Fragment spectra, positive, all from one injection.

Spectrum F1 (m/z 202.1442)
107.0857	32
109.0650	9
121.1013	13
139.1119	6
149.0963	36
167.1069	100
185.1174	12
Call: Likely formula C10H16O3 ([M+NH4]+, ion C10H20NO3+). Likely class: Lactones. Confidence 0.99. Elutes at 4.6 min.
Fragment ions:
- 107.0857 C8H11+ loss of C2H9NO3
- 109.0650 C7H9O+ loss of C3H11NO2
- 121.1013 C9H13+ loss of CH7NO3
- 139.1119 C9H15O+ loss of CH5NO2
- 149.0963 C10H13O+ loss of 2 H2O + NH3
- 167.1069 C10H15O2+ loss of H2O + NH3
- 185.1174 C10H17O3+ loss of NH3
Candidates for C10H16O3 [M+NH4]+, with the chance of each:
- CC(=O)CCCCC1CCC(=O)O1 (in silico): 0.17
- CC(=O)CCC1CC(=O)OC1(C)C: 0.03
- 6,6-dimethyl-5-(2-oxopropyl)oxan-2-one, CC(=O)CC1CCC(=O)OC1(C)C: 0.03
- not listed: 0.77

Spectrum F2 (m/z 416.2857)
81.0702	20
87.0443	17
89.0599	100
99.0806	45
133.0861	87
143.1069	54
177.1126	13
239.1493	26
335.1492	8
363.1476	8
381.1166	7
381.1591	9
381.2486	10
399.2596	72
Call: Likely formula C18H38O9 ([M+NH4]+, ion C18H42NO9+). Confidence 0.98. Elutes at 4.6 min.
Fragment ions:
- 81.0702 C6H9+
- 87.0443 C4H7O2+
- 89.0599 C4H9O2+
- 99.0806 C6H11O+
- 133.0861 C6H13O3+
- 143.1069 C8H15O2+
- 177.1126 C8H17O4+
- 239.1493 C10H23O6+ loss of C8H19NO3
- 381.2486 C18H37O8+ loss of H2O + NH3
- 399.2596 C18H39O9+ loss of NH3

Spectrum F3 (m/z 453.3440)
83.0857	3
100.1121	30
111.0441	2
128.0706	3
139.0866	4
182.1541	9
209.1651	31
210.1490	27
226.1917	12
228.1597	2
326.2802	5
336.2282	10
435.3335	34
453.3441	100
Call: The ion is C24H45N4O4+. Confidence 1.00. Elutes at 4.6 min.
Fragment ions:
- 83.0857 C6H11+
- 100.1121 C6H14N+
- 111.0441 C6H7O2+
- 128.0706 C6H10NO2+
- 139.0866 C7H11N2O+
- 182.1541 C11H20NO+
- 209.1651 C12H21N2O+
- 210.1490 C12H20NO2+
- 226.1917 C12H24N3O+
- 228.1597 C12H22NO3+
- 326.2802 C18H36N3O2+ loss of C6H9NO2
- 336.2282 C18H30N3O3+ loss of C6H15NO
- 435.3335 C24H43N4O3+ loss of H2O
- 453.3441 C24H45N4O4+ (precursor)

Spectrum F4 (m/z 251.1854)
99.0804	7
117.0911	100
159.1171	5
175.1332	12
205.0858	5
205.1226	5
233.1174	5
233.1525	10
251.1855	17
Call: Likely formula C12H26O5 ([M+H]+, ion C12H27O5+). Likely class: Organooxygen compounds. Confidence 0.98. Elutes at 4.7 min.
Fragment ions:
- 99.0804 C6H11O+ loss of C6H16O4
- 117.0911 C6H13O2+ loss of C6H14O3
- 175.1332 C9H19O3+ loss of C3H8O2
- 251.1855 C12H27O5+ (precursor)

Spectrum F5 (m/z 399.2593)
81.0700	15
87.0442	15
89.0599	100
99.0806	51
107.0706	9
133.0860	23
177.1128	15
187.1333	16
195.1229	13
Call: Likely formula C18H38O9 ([M+H]+, ion C18H39O9+). Confidence 0.93. Elutes at 4.7 min.
Fragment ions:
- 81.0700 C6H9+
- 87.0442 C4H7O2+
- 89.0599 C4H9O2+
- 99.0806 C6H11O+
- 107.0706 C4H11O3+
- 133.0860 C6H13O3+
- 177.1128 C8H17O4+
- 187.1333 C10H19O3+
- 195.1229 C8H19O5+

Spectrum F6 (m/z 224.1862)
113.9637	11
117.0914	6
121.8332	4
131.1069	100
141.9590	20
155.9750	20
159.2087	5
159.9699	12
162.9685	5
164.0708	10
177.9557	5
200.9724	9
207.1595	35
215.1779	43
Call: Likely formula C10H22O4 ([M+NH4]+, ion C10H26NO4+). Likely class: Organooxygen compounds. Confidence 0.96. Elutes at 4.7 min.
Fragment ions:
- 117.0914 C6H13O2+ loss of C4H13NO2
- 131.1069 C7H15O2+ loss of C3H11NO2
- 207.1595 C10H23O4+ loss of NH3
Candidates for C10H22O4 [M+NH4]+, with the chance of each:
- COCC(C)OCC(C)OCC(C)O: 0.14
- 3-[3-(3-methoxypropoxy)propoxy]propan-1-ol, COCCCOCCCOCCCO: 0.05
- not listed: 0.81

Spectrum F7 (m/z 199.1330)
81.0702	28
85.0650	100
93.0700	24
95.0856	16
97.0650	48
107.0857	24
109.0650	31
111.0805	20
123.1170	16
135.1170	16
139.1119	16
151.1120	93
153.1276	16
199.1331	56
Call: The ion is C11H19O3+. Confidence 1.00. Elutes at 4.7 min.
Fragment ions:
- 81.0702 C6H9+ loss of C5H10O3
- 85.0650 C5H9O+ loss of C6H10O2
- 93.0700 C7H9+ loss of C4H10O3
- 95.0856 C7H11+ loss of C4H8O3
- 97.0650 C6H9O+ loss of C5H10O2
- 107.0857 C8H11+ loss of C3H8O3
- 109.0650 C7H9O+ loss of C4H10O2
- 111.0805 C7H11O+ loss of C4H8O2
- 123.1170 C9H15+ loss of C2H4O3
- 135.1170 C10H15+ loss of CH2O2 + H2O
- 139.1119 C9H15O+ loss of C2H4O2
- 151.1120 C10H15O+ loss of CH4O2
- 153.1276 C10H17O+ loss of CH2O2
- 199.1331 C11H19O3+ (precursor)

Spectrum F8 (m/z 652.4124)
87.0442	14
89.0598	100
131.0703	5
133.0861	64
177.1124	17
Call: Formula C28H58O15, ion [M+NH4]+. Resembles HO-PEG14-OH (OCCOCCOCCOCCOCCOCCOCCOCCOCCOCCOCCOCCOCCOCCO) but not peak for peak; possibly an isomer. Elutes at 4.7 min.
Fragment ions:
- 87.0442 C4H7O2+
- 89.0598 C4H9O2+
- 131.0703 C6H11O3+
- 133.0861 C6H13O3+
- 177.1124 C8H17O4+

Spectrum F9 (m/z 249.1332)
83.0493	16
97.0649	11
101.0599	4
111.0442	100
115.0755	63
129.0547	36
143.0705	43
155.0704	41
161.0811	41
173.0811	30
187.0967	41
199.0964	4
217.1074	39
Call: Likely formula C11H20O6 ([M+H]+, ion C11H21O6+). Confidence 0.99. Elutes at 4.8 min.
Fragment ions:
- 83.0493 C5H7O+ loss of C6H14O5
- 97.0649 C6H9O+ loss of C5H12O5
- 101.0599 C5H9O2+ loss of C6H12O4
- 111.0442 C6H7O2+ loss of C5H14O4
- 115.0755 C6H11O2+ loss of C5H10O4
- 129.0547 C6H9O3+ loss of C5H12O3
- 143.0705 C7H11O3+ loss of C4H10O3
- 155.0704 C8H11O3+ loss of C3H10O3
- 161.0811 C7H13O4+ loss of C4H8O2
- 173.0811 C8H13O4+ loss of C3H8O2
- 187.0967 C9H15O4+ loss of C2H6O2
- 199.0964 C10H15O4+ loss of CH6O2
- 217.1074 C10H17O5+ loss of CH4O
Candidates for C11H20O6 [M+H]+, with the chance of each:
- 6-O-[2-(2-hydroxyethoxy)ethyl] 1-O-methyl hexanedioate, COC(=O)CCCCC(=O)OCCOCCO (in silico): 0.13
- O=C(O)CCCCCC(=O)OCCOCCO (in silico): 0.04
- not listed: 0.83

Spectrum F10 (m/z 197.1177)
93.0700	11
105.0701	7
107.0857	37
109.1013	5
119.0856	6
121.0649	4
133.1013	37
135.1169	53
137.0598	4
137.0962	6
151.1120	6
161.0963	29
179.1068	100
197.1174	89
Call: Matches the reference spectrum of Loliolide. Formula C11H16O3, ion [M+H]+, structure CC1(C)CC(O)CC2(C)OC(=O)C=C12. A positional isomer or stereoisomer could give the same spectrum. Belongs to Organoheterocyclic compounds / Benzofurans. Elutes at 4.9 min.
Fragment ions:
- 93.0700 C7H9+ loss of C4H8O3
- 105.0701 C8H9+ loss of C3H8O3
- 107.0857 C8H11+ loss of C3H6O3
- 109.1013 C8H13+ loss of C3H4O3
- 119.0856 C9H11+ loss of C2H6O3
- 121.0649 C8H9O+ loss of C3H8O2
- 133.1013 C10H13+ loss of CH2O2 + H2O
- 135.1169 C10H15+ loss of CH2O3
- 137.0598 C8H9O2+ loss of C3H8O
- 137.0962 C9H13O+ loss of C2H4O2
- 151.1120 C10H15O+ loss of CH2O2
- 161.0963 C11H13O+ loss of 2 H2O
- 179.1068 C11H15O2+ loss of H2O
- 197.1174 C11H17O3+ (precursor)

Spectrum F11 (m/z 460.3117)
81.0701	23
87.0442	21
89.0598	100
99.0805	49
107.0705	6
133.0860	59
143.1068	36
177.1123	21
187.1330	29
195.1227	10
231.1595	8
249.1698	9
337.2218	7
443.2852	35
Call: Likely formula C20H42O10 ([M+NH4]+, ion C20H46NO10+). Likely class: Organooxygen compounds. Confidence 1.00. Elutes at 4.9 min.
Fragment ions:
- 81.0701 C6H9+
- 87.0442 C4H7O2+
- 89.0598 C4H9O2+
- 99.0805 C6H11O+
- 107.0705 C4H11O3+
- 133.0860 C6H13O3+
- 143.1068 C8H15O2+
- 177.1123 C8H17O4+
- 187.1330 C10H19O3+
- 195.1227 C8H19O5+
- 231.1595 C12H23O4+
- 249.1698 C12H25O5+
- 443.2852 C20H43O10+ loss of NH3

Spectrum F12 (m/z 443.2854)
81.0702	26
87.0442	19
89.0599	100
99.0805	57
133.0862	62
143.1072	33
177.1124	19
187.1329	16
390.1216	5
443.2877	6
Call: Likely formula C20H42O10 ([M+H]+, ion C20H43O10+). Confidence 0.94. Elutes at 4.9 min.
Fragment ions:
- 81.0702 C6H9+
- 87.0442 C4H7O2+
- 89.0599 C4H9O2+
- 99.0805 C6H11O+
- 133.0862 C6H13O3+
- 143.1072 C8H15O2+
- 177.1124 C8H17O4+
- 187.1329 C10H19O3+
- 443.2877 C20H43O10+ (precursor)
Candidates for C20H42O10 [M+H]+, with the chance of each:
- CCC(CO)(COCCOCCOCCO)COCCOCCOCCOCCO (in silico): 0.08
- CCC(COCCOCCO)(COCCOCCO)COCCOCCOCCO: 0.07
- CCC(O)COCCOCCOCCOCCOCCOCCOCCOCCO: 0.04
- OCCOCCOCCOCCOCCCCC(O)COCCOCCOCCO (in silico): 0.03
- not listed: 0.78

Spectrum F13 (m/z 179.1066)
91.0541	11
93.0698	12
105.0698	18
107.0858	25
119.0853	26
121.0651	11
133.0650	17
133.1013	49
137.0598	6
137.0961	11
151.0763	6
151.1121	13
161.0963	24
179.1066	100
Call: The ion is C11H15O2+. Confidence 1.00. Elutes at 4.9 min.
Fragment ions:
- 91.0541 C7H7+ loss of C4H8O2
- 93.0698 C7H9+ loss of C4H6O2
- 105.0698 C8H9+ loss of C3H6O2
- 107.0858 C8H11+ loss of C3H4O2
- 119.0853 C9H11+ loss of C2H4O2
- 121.0651 C8H9O+ loss of C3H6O
- 133.0650 C9H9O+ loss of C2H6O
- 133.1013 C10H13+ loss of CH2O2
- 137.0598 C8H9O2+ loss of C3H6
- 137.0961 C9H13O+ loss of C2H2O
- 151.0763 C9H11O2+ loss of C2H4
- 151.1121 C10H15O+ loss of CO
- 161.0963 C11H13O+ loss of H2O
- 179.1066 C11H15O2+ (precursor)

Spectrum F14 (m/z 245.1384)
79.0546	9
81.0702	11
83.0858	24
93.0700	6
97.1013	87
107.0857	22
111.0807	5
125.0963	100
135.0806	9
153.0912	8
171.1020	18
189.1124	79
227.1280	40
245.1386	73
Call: The ion is C12H21O5+. Confidence 0.99. Elutes at 5.0 min.
Fragment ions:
- 79.0546 C6H7+ loss of C6H14O5
- 81.0702 C6H9+ loss of C6H12O5
- 83.0858 C6H11+ loss of C6H10O5
- 93.0700 C7H9+ loss of C5H12O5
- 97.1013 C7H13+ loss of C5H8O5
- 107.0857 C8H11+ loss of C4H10O5
- 111.0807 C7H11O+ loss of C5H10O4
- 125.0963 C8H13O+ loss of C4H8O4
- 135.0806 C9H11O+ loss of C3H10O4
- 153.0912 C9H13O2+ loss of C3H8O3
- 171.1020 C9H15O3+ loss of C3H6O2
- 189.1124 C9H17O4+ loss of C3H4O
- 227.1280 C12H19O4+ loss of H2O
- 245.1386 C12H21O5+ (precursor)

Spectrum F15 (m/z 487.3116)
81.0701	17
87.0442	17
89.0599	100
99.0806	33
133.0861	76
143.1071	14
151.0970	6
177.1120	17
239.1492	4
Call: The ion is C22H47O11+. Likely class: Organooxygen compounds. Confidence 0.98. Elutes at 5.1 min.
Fragment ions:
- 81.0701 C6H9+
- 87.0442 C4H7O2+
- 89.0599 C4H9O2+
- 99.0806 C6H11O+
- 133.0861 C6H13O3+
- 143.1071 C8H15O2+
- 151.0970 C6H15O4+
- 177.1120 C8H17O4+
- 239.1492 C10H23O6+

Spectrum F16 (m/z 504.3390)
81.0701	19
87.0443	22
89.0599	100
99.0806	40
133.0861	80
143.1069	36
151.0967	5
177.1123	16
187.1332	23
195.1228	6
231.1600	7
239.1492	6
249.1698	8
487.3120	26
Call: Likely formula C22H46O11 ([M+NH4]+, ion C22H50NO11+). Likely class: Organooxygen compounds. Confidence 1.00. Elutes at 5.1 min.
Fragment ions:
- 81.0701 C6H9+
- 87.0443 C4H7O2+
- 89.0599 C4H9O2+
- 99.0806 C6H11O+
- 133.0861 C6H13O3+
- 143.1069 C8H15O2+
- 151.0967 C6H15O4+
- 177.1123 C8H17O4+
- 187.1332 C10H19O3+
- 195.1228 C8H19O5+
- 231.1600 C12H23O4+
- 239.1492 C10H23O6+
- 249.1698 C12H25O5+
- 487.3120 C22H47O11+ loss of NH3

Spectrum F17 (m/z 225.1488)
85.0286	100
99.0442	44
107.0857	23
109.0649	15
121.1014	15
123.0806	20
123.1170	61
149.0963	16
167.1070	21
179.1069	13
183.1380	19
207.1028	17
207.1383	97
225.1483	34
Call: The ion is C13H21O3+. Confidence 1.00. Elutes at 5.2 min.
Fragment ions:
- 85.0286 C4H5O2+ loss of C9H16O
- 99.0442 C5H7O2+ loss of C8H14O
- 107.0857 C8H11+ loss of C5H10O3
- 109.0649 C7H9O+ loss of C6H12O2
- 121.1014 C9H13+ loss of C4H8O3
- 123.0806 C8H11O+ loss of C5H10O2
- 123.1170 C9H15+ loss of C4H6O3
- 149.0963 C10H13O+ loss of C3H8O2
- 167.1070 C10H15O2+ loss of C3H6O
- 179.1069 C11H15O2+ loss of C2H6O
- 183.1380 C11H19O2+ loss of C2H2O
- 207.1383 C13H19O2+ loss of H2O
- 225.1483 C13H21O3+ (precursor)

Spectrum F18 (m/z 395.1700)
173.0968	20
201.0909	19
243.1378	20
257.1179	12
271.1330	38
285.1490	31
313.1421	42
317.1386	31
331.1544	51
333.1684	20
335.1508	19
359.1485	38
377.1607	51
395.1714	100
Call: Likely formula C20H26O8 ([M+H]+, ion C20H27O8+). Likely class: Prenol lipids. Confidence 0.92. Elutes at 5.3 min.
Fragment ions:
- 173.0968 C12H13O+
- 201.0909 C13H13O2+ loss of C7H14O6
- 243.1378 C16H19O2+ loss of C4H8O6
- 257.1179 C16H17O3+ loss of C4H10O5
- 271.1330 C17H19O3+ loss of C3H8O5
- 285.1490 C18H21O3+ loss of C2H6O5
- 317.1386 C18H21O5+ loss of C2H6O3
- 331.1544 C19H23O5+ loss of CH2O2 + H2O
- 359.1485 C20H23O6+ loss of 2 H2O
- 377.1607 C20H25O7+ loss of H2O
- 395.1714 C20H27O8+ (precursor)

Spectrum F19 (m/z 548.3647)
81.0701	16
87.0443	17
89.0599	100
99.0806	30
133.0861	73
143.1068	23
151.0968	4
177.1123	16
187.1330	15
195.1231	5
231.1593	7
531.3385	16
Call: Likely formula C24H50O12 ([M+NH4]+, ion C24H54NO12+). Likely class: Organooxygen compounds. Confidence 0.99. Elutes at 5.3 min.
Fragment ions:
- 81.0701 C6H9+
- 87.0443 C4H7O2+
- 89.0599 C4H9O2+
- 99.0806 C6H11O+
- 133.0861 C6H13O3+
- 143.1068 C8H15O2+
- 151.0968 C6H15O4+
- 177.1123 C8H17O4+
- 187.1330 C10H19O3+
- 195.1231 C8H19O5+
- 231.1593 C12H23O4+
- 531.3385 C24H51O12+ loss of NH3

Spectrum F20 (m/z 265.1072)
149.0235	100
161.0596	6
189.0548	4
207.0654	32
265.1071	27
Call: The ion is C14H17O5+. Confidence 1.00. Elutes at 5.3 min.
Fragment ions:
- 149.0235 C8H5O3+ loss of C6H12O2
- 161.0596 C10H9O2+ loss of C4H8O3
- 189.0548 C11H9O3+ loss of C3H8O2
- 207.0654 C11H11O4+ loss of C3H6O
- 265.1071 C14H17O5+ (precursor)

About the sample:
Source given for the study: environmental samples
Instrument: Q Exactive
Study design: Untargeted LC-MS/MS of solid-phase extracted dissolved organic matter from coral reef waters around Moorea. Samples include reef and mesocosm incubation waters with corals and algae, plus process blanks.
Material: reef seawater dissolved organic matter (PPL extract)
Setting: coral reef, Moorea
Extract: solid-phase extraction (PPL)
Dataset: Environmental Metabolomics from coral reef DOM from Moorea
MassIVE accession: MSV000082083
